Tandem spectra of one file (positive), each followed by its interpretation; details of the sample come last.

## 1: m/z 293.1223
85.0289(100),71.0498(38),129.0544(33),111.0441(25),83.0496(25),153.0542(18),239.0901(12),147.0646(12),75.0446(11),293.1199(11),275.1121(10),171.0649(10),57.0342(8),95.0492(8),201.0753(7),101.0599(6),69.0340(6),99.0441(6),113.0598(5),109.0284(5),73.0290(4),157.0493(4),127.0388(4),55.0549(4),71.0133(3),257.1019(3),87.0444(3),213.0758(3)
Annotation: The ion is C12H21O8+. Estimated probability 1.00. Observed at 134 s.
Peaks:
  57.0342: C3H5O+
  69.0340: C4H5O+
  71.0498: C4H7O+
  73.0290: C3H5O2+
  75.0446: C3H7O2+
  83.0496: C5H7O+
  85.0289: C4H5O2+
  95.0492: C6H7O+
  99.0441: C5H7O2+
  101.0599: C5H9O2+
  109.0284: C6H5O2+
  111.0441: C6H7O2+
  113.0598: C6H9O2+
  129.0544: C6H9O3+
  147.0646: C6H11O4+
  153.0542: C8H9O3+
  171.0649: C8H11O4+
  201.0753: C9H13O5+ (loss of C3H8O3)
  275.1121: C12H19O7+ (loss of H2O)

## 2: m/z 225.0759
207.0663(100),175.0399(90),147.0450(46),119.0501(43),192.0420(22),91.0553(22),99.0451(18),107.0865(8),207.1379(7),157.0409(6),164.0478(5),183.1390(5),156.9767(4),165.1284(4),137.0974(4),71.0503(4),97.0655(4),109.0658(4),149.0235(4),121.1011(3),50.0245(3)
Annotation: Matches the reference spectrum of Sinapic acid. Formula C11H12O5, ion [M+H]+, structure COc1cc(C=CC(=O)O)cc(OC)c1O. A positional isomer or stereoisomer could give the same spectrum. Observed at 104 s.
Peaks:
  91.0553: C7H7+ benzyl/tropylium
  119.0501: C8H7O+
  147.0450: C9H7O2+ coumaroyl acylium
  149.0235: C8H5O3+ (loss of C3H8O2)
  175.0399: C10H7O3+ (loss of CH6O2)
  192.0420: C10H8O4+•
  207.0663: C11H11O4+ (loss of H2O)

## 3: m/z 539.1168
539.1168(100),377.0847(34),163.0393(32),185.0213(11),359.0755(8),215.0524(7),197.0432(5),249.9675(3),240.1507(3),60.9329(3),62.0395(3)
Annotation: Level 3: C25H24O12 | [M+Na]+ | Isochlorogenic acid A or isomer | O=C(C=Cc1ccc(O)c(O)c1)OC1CC(O)(C(=O)O)CC(OC(=O)C=Cc2ccc(O)c(O)c2)C1O The isomer 3,4-di-O-caffeoylquinic acid (O=C(C=Cc1ccc(O)c(O)c1)OC1CC(O)(C(=O)O)CC(O)C1OC(=O)C=Cc1ccc(O)c(O)c1) fits about as well. Observed at 93 s.
Peaks:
  163.0393: C9H7O3+
  185.0213: C9H6NaO3+
  197.0432: C7H10NaO5+
  215.0524: C7H12NaO6+
  377.0847: C16H18NaO9+
  539.1168: C25H24NaO12+ (precursor)

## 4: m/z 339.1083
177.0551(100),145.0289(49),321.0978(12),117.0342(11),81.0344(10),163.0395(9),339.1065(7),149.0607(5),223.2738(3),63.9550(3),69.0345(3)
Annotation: The ion is C16H19O8+. Class: Cinnamic acids and derivatives. Estimated probability 1.00. Observed at 97 s.
Peaks:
  81.0344: C5H5O+
  117.0342: C8H5O+
  145.0289: C9H5O2+
  149.0607: C9H9O2+
  163.0395: C9H7O3+
  177.0551: C10H9O3+
  321.0978: C16H17O7+ (loss of H2O)
  339.1065: C16H19O8+ (precursor)

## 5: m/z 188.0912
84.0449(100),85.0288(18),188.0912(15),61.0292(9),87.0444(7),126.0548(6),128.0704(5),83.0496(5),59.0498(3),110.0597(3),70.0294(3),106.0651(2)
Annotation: The ion is C8H14NO4+. Class: Organooxygen compounds. Estimated probability 1.00. Observed at 143 s.
Peaks:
  61.0292: C2H5O2+
  83.0496: C5H7O+
  84.0449: C4H6NO+
  85.0288: C4H5O2+
  87.0444: C4H7O2+
  126.0548: C6H8NO2+ (loss of C2H6O2)
  128.0704: C6H10NO2+ (loss of C2H4O2)
  188.0912: C8H14NO4+ (precursor)

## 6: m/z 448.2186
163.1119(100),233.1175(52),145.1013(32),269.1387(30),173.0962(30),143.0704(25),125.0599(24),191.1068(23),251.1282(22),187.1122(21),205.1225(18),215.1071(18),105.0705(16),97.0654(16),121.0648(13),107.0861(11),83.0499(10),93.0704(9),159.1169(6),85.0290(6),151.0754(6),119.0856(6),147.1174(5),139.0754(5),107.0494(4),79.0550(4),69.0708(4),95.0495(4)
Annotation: Likely formula C20H30O10 ([M+NH4]+, ion C20H34NO10+). Estimated probability 0.99. Observed at 108 s.
Peaks:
  69.0708: C5H9+
  79.0550: C6H7+
  83.0499: C5H7O+
  85.0290: C4H5O2+
  93.0704: C7H9+
  95.0495: C6H7O+
  97.0654: C6H9O+
  105.0705: C8H9+
  107.0494: C7H7O+
  107.0861: C8H11+
  119.0856: C9H11+
  121.0648: C8H9O+
  125.0599: C7H9O2+
  139.0754: C8H11O2+
  143.0704: C7H11O3+
  145.1013: C11H13+
  147.1174: C11H15+
  151.0754: C9H11O2+
  159.1169: C12H15+
  163.1119: C11H15O+
  173.0962: C12H13O+
  187.1122: C13H15O+
  191.1068: C12H15O2+
  205.1225: C13H17O2+
  215.1071: C14H15O2+
  233.1175: C14H17O3+
  251.1282: C14H19O4+
  269.1387: C14H21O5+
Candidates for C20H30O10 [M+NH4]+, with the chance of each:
  41% CC(C=CC(=O)O)=CC=CCC(OC1OC(CO)C(O)C(O)C1O)C(C)CC(=O)O
  59% none of these

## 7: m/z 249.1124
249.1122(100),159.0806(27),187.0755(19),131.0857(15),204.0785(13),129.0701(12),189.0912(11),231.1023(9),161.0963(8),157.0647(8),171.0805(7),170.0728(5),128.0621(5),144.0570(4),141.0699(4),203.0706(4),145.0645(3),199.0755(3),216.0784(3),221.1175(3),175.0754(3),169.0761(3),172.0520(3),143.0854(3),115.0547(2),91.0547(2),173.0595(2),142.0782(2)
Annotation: The ion is C14H17O4+. Estimated probability 1.00. Observed at 80 s.
Peaks:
  91.0547: C7H7+
  115.0547: C9H7+
  128.0621: C10H8+•
  129.0701: C10H9+
  131.0857: C10H11+
  141.0699: C11H9+
  143.0854: C11H11+
  144.0570: C10H8O+•
  145.0645: C10H9O+
  157.0647: C11H9O+ (loss of C3H8O3)
  159.0806: C11H11O+ (loss of C3H6O3)
  161.0963: C11H13O+ (loss of C3H4O3)
  170.0728: C12H10O+•
  171.0805: C12H11O+ (loss of C2H6O3)
  173.0595: C11H9O2+ (loss of C3H8O2)
  175.0754: C11H11O2+ (loss of C3H6O2)
  187.0755: C12H11O2+ (loss of C2H6O2)
  189.0912: C12H13O2+ (loss of C2H4O2)
  199.0755: C13H11O2+ (loss of CH6O2)
  203.0706: C12H11O3+ (loss of C2H6O)
  204.0785: C12H12O3+•
  216.0784: C13H12O3+•
  221.1175: C13H17O3+ (loss of CO)
  231.1023: C14H15O3+ (loss of H2O)
  249.1122: C14H17O4+ (precursor)

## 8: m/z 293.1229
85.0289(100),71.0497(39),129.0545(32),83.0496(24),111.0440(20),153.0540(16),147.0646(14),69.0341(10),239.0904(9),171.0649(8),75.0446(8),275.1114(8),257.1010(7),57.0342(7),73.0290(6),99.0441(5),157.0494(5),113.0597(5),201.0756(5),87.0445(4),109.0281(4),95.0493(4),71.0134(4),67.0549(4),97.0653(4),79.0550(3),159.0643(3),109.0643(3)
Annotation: The ion is C12H21O8+. Estimated probability 1.00. Observed at 143 s.
Peaks:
  57.0342: C3H5O+
  69.0341: C4H5O+
  71.0497: C4H7O+
  73.0290: C3H5O2+
  75.0446: C3H7O2+
  83.0496: C5H7O+
  85.0289: C4H5O2+
  87.0445: C4H7O2+
  99.0441: C5H7O2+
  111.0440: C6H7O2+
  113.0597: C6H9O2+
  129.0545: C6H9O3+
  157.0494: C7H9O4+
  171.0649: C8H11O4+
  201.0756: C9H13O5+ (loss of C3H8O3)

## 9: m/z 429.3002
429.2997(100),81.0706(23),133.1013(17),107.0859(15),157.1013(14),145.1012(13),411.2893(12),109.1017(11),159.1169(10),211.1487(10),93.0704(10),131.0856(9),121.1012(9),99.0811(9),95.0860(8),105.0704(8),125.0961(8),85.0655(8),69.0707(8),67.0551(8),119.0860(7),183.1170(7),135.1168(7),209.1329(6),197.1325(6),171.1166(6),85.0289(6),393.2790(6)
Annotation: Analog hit: Gitoxigenin | CC12CCC(O)CC1CCC1C2CCC2(C)C(C3=CC(=O)OC3)C(O)CC12O | [M+H-H2O]+ | delta +56.0626 | +C4H8. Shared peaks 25, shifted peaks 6. Ion formula C27H41O4+. The scaffold is a hypothesis. Observed at 109 s.
Peaks:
  67.0551: C5H7+
  81.0706: C6H9+
  93.0704: C7H9+
  95.0860: C7H11+
  105.0704: C8H9+
  107.0859: C8H11+
  109.1017: C8H13+
  119.0860: C9H11+
  121.1012: C9H13+
  131.0856: C10H11+
  133.1013: C10H13+
  135.1168: C10H15+
  145.1012: C11H13+
  157.1013: C12H13+
  159.1169: C12H15+
  171.1166: C13H15+
  183.1170: C14H15+
  197.1325: C15H17+
  209.1329: C16H17+
  211.1487: C16H19+
  393.2790: C27H37O2+ (loss of 2 H2O)
  411.2893: C27H39O3+ (loss of H2O)
  429.2997: C27H41O4+ (precursor)

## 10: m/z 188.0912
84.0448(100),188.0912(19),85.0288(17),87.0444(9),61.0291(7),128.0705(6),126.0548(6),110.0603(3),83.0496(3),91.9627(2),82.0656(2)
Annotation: The ion is C8H14NO4+. Estimated probability 1.00. Observed at 134 s.
Peaks:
  61.0291: C2H5O2+
  84.0448: C4H6NO+
  85.0288: C4H5O2+
  87.0444: C4H7O2+
  126.0548: C6H8NO2+ (loss of C2H6O2)
  128.0705: C6H10NO2+ (loss of C2H4O2)
  188.0912: C8H14NO4+ (precursor)

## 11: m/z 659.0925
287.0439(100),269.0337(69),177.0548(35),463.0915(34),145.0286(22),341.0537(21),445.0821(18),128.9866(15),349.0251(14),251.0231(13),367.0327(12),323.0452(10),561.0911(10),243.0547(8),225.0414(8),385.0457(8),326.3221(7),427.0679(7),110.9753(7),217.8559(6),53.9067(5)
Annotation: Not annotated. Observed at 88 s.

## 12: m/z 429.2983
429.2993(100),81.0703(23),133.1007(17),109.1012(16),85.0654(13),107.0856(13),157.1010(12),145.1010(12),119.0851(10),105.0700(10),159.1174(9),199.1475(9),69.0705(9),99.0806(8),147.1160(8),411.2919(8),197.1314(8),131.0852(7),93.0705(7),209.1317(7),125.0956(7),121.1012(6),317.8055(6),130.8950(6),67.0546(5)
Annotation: The ion is C27H41O4+. Estimated probability 1.00. Observed at 126 s.
Peaks:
  67.0546: C5H7+
  69.0705: C5H9+
  81.0703: C6H9+
  85.0654: C5H9O+
  93.0705: C7H9+
  99.0806: C6H11O+
  105.0700: C8H9+
  107.0856: C8H11+
  109.1012: C8H13+
  119.0851: C9H11+
  121.1012: C9H13+
  125.0956: C8H13O+
  131.0852: C10H11+
  133.1007: C10H13+
  145.1010: C11H13+
  157.1010: C12H13+
  159.1174: C12H15+
  411.2919: C27H39O3+ (loss of H2O)
  429.2993: C27H41O4+ (precursor)

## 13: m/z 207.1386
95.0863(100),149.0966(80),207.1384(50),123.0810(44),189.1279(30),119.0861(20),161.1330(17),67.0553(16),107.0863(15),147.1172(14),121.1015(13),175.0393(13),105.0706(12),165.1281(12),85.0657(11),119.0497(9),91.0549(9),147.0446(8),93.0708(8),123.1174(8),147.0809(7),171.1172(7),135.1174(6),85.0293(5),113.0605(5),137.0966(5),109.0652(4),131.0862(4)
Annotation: The ion is C13H19O2+. Estimated probability 1.00. Observed at 67 s.
Peaks:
  67.0553: C5H7+
  85.0293: C4H5O2+
  85.0657: C5H9O+
  91.0549: C7H7+
  93.0708: C7H9+
  95.0863: C7H11+
  105.0706: C8H9+
  107.0863: C8H11+
  109.0652: C7H9O+ (loss of C6H10O)
  113.0605: C6H9O2+ (loss of C7H10)
  119.0497: C8H7O+ (loss of C5H12O)
  119.0861: C9H11+ (loss of C4H8O2)
  121.1015: C9H13+ (loss of C4H6O2)
  123.0810: C8H11O+ (loss of C5H8O)
  123.1174: C9H15+ (loss of C4H4O2)
  131.0862: C10H11+ (loss of C3H8O2)
  135.1174: C10H15+ (loss of C3H4O2)
  137.0966: C9H13O+ (loss of C4H6O)
  147.0809: C10H11O+ (loss of C3H8O)
  147.1172: C11H15+ (loss of C2H4O2)
  149.0966: C10H13O+ (loss of C3H6O)
  161.1330: C12H17+ (loss of CH2O2)
  165.1281: C11H17O+ (loss of C2H2O)
  171.1172: C13H15+ (loss of 2 H2O)
  189.1279: C13H17O+ (loss of H2O)
  207.1384: C13H19O2+ (precursor)

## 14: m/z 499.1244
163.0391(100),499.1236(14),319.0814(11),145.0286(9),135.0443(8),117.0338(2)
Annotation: C25H24O12, seen as [M+H-H2O]+. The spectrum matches Isochlorogenic acid A, c1c(C=CC(=O)OC2CC(O)(C(=O)O)CC(OC(=O)C=Cc3ccc(O)c(O)c3)C2O)ccc(O)c1O (MSI level 2). Could also be Cynarin (O=C(C=Cc1ccc(O)c(O)c1)OC1CC(OC(=O)C=Cc2ccc(O)c(O)c2)(C(=O)O)CC(O)C1O). Observed at 92 s.
Peaks:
  117.0338: C8H5O+
  135.0443: C8H7O2+
  145.0286: C9H5O2+
  163.0391: C9H7O3+
  319.0814: C16H15O7+
  499.1236: C25H23O11+ (precursor)

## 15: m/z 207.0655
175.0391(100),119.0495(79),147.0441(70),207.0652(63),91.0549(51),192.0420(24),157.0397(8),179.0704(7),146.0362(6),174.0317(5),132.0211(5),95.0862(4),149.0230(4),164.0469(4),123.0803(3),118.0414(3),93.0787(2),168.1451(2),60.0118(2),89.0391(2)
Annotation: The ion is C11H11O4+. Estimated probability 1.00. Observed at 87 s.
Peaks:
  91.0549: C7H7+
  119.0495: C8H7O+ (loss of C3H4O3)
  147.0441: C9H7O2+ (loss of C2H4O2)
  149.0230: C8H5O3+ (loss of C3H6O)
  175.0391: C10H7O3+ (loss of CH4O)
  179.0704: C10H11O3+ (loss of CO)
  192.0420: C10H8O4+•
  207.0652: C11H11O4+ (precursor)

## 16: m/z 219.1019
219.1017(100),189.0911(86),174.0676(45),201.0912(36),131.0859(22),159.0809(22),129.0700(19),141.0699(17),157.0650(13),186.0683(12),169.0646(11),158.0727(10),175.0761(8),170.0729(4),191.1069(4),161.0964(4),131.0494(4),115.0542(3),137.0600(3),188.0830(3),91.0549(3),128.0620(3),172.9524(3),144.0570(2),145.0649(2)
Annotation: The ion is C13H15O3+. Estimated probability 1.00. Observed at 82 s.
Peaks:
  129.0700: C10H9+ (loss of C3H6O3)
  131.0494: C9H7O+ (loss of C4H8O2)
  131.0859: C10H11+ (loss of C3H4O3)
  141.0699: C11H9+ (loss of C2H6O3)
  157.0650: C11H9O+ (loss of C2H6O2)
  158.0727: C11H10O+•
  159.0809: C11H11O+ (loss of C2H4O2)
  161.0964: C11H13O+ (loss of C2H2O2)
  169.0646: C12H9O+ (loss of CH6O2)
  174.0676: C11H10O2+•
  175.0761: C11H11O2+ (loss of C2H4O)
  186.0683: C12H10O2+•
  189.0911: C12H13O2+ (loss of CH2O)
  191.1069: C12H15O2+ (loss of CO)
  201.0912: C13H13O2+ (loss of H2O)
  219.1017: C13H15O3+ (precursor)

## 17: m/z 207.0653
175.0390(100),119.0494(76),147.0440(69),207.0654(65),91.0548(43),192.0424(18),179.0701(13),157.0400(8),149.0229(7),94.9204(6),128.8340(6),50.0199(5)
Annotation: The ion is C11H11O4+. Estimated probability 1.00. Observed at 103 s.
Peaks:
  91.0548: C7H7+
  119.0494: C8H7O+ (loss of C3H4O3)
  147.0440: C9H7O2+ (loss of C2H4O2)
  149.0229: C8H5O3+ (loss of C3H6O)
  175.0390: C10H7O3+ (loss of CH4O)
  179.0701: C10H11O3+ (loss of CO)
  192.0424: C10H8O4+•
  207.0654: C11H11O4+ (precursor)

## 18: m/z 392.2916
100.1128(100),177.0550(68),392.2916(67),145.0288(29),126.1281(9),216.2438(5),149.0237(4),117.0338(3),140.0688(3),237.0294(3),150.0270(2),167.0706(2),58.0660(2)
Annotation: Likely formula C22H37N3O3 ([M+H]+, ion C22H38N3O3+). Estimated probability 0.98. Observed at 75 s.
Peaks:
  100.1128: C6H14N+
  126.1281: C8H16N+
  145.0288: C9H5O2+
  149.0237: C8H5O3+
  177.0550: C10H9O3+
  216.2438: C12H30N3+
  392.2916: C22H38N3O3+ (precursor)
Candidates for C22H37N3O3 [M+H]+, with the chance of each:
  21% COc1cc(C=CC(=O)N(CCCCN(C)C)CCCCN(C)C)ccc1O (in silico)
  79% none of these

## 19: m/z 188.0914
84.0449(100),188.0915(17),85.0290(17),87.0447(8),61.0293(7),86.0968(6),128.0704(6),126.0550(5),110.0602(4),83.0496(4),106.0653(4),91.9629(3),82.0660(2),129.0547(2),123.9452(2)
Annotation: The ion is C8H14NO4+. Estimated probability 1.00. Observed at 115 s.
Peaks:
  61.0293: C2H5O2+
  84.0449: C4H6NO+
  85.0290: C4H5O2+
  86.0968: C5H12N+
  87.0447: C4H7O2+
  110.0602: C6H8NO+ (loss of C2H6O3)
  126.0550: C6H8NO2+ (loss of C2H6O2)
  128.0704: C6H10NO2+ (loss of C2H4O2)
  188.0915: C8H14NO4+ (precursor)
Candidates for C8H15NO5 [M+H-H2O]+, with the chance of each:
  44% 2-(Acetylamino)-2,6-Dideoxy-Alpha-Galactopyranose, CC(=O)NC1C(O)OC(C)C(O)C1O
  5% N-(3,4,5-trihydroxy-6-methyloxan-2-yl)acetamide, CC(=O)NC1OC(C)C(O)C(O)C1O
  51% none of these

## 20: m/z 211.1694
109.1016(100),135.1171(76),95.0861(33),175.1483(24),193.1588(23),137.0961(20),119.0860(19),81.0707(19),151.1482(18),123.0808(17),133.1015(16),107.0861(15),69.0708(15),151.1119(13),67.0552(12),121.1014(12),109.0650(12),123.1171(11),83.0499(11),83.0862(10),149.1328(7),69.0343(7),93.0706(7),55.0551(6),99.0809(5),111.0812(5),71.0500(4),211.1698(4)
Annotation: The ion is C13H23O2+. Estimated probability 1.00. Observed at 93 s.
Peaks:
  55.0551: C4H7+
  67.0552: C5H7+
  69.0343: C4H5O+
  69.0708: C5H9+
  71.0500: C4H7O+
  81.0707: C6H9+
  83.0499: C5H7O+
  83.0862: C6H11+
  93.0706: C7H9+
  95.0861: C7H11+
  99.0809: C6H11O+
  107.0861: C8H11+
  109.0650: C7H9O+
  109.1016: C8H13+
  111.0812: C7H11O+
  121.1014: C9H13+ (loss of C4H10O2)
  123.0808: C8H11O+ (loss of C5H12O)
  123.1171: C9H15+ (loss of C4H8O2)
  133.1015: C10H13+ (loss of C3H10O2)
  135.1171: C10H15+ (loss of C3H8O2)
  137.0961: C9H13O+ (loss of C4H10O)
  149.1328: C11H17+ (loss of C2H6O2)
  151.1119: C10H15O+ (loss of C3H8O)
  151.1482: C11H19+ (loss of C2H4O2)
  175.1483: C13H19+ (loss of 2 H2O)
  193.1588: C13H21O+ (loss of H2O)
  211.1698: C13H23O2+ (precursor)

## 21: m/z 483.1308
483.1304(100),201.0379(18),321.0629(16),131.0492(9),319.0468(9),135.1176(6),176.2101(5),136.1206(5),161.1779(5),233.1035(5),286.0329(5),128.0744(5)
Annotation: Unknown. Observed at 112 s.

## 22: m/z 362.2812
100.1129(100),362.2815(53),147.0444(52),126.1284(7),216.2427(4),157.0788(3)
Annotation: Likely formula C21H35N3O2 ([M+H]+, ion C21H36N3O2+). Estimated probability 0.95. Observed at 66 s.
Peaks:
  100.1129: C6H14N+
  126.1284: C8H16N+
  147.0444: C9H7O2+
  362.2815: C21H36N3O2+ (precursor)
Candidates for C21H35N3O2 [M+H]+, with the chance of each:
  23% CN(C)CCCCN(CCCCN(C)C)C(=O)C=Cc1ccc(O)cc1 (in silico)
  77% none of these

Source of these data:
Source: Solanum tuberosum
Mass spectrometer: Orbitrap
Material: tuber skin (periderm)
Extract: methanol with 1% acetic acid
